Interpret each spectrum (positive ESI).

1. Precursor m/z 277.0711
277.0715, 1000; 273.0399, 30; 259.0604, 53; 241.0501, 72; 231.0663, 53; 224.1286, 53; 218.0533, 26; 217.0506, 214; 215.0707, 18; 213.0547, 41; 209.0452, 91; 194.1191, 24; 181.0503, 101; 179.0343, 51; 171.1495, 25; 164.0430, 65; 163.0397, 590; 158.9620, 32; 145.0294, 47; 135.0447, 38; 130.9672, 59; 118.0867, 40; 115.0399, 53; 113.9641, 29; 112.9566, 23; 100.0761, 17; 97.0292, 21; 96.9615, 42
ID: Likely formula C14H12O6 ([M+H]+, ion C14H13O6+).
Peaks:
115.0399 = C5H7O3+
135.0447 = C8H7O2+
145.0294 = C9H5O2+
163.0397 = C9H7O3+
179.0343 = C9H7O4+ (loss of C5H6O2)
181.0503 = C9H9O4+ (loss of C5H4O2)
209.0452 = C10H9O5+ (loss of C4H4O)
213.0547 = C13H9O3+ (loss of CH2O2 + H2O)
217.0506 = C12H9O4+ (loss of C2H4O2)
231.0663 = C13H11O4+ (loss of CH2O2)
241.0501 = C14H9O4+ (loss of 2 H2O)
259.0604 = C14H11O5+ (loss of H2O)
277.0715 = C14H13O6+ precursor

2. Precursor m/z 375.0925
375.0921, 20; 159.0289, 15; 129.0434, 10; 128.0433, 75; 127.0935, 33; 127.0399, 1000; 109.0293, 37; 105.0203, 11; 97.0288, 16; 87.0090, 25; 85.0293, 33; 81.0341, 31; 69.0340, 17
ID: Likely formula C15H18O11 ([M+H]+, ion C15H19O11+).
Peaks:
127.0399 = C6H7O3+
375.0921 = C15H19O11+ precursor
Structure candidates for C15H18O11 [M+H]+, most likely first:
Cc1occc(=O)c1OC1OC(COC(=O)CC(=O)O)C(O)C(O)C1O (in silico), p=0.20
not listed, p=0.80

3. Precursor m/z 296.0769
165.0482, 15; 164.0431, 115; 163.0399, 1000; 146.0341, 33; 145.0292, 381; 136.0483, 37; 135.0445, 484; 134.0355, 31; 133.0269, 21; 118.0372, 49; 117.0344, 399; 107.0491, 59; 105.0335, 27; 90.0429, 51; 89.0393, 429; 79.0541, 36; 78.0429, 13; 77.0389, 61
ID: Ion formula C13H14NO7+; adduct and structure open.
Peaks:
77.0389 = C6H5+
89.0393 = C7H5+
107.0491 = C7H7O+
117.0344 = C8H5O+
135.0445 = C8H7O2+
145.0292 = C9H5O2+
163.0399 = C9H7O3+
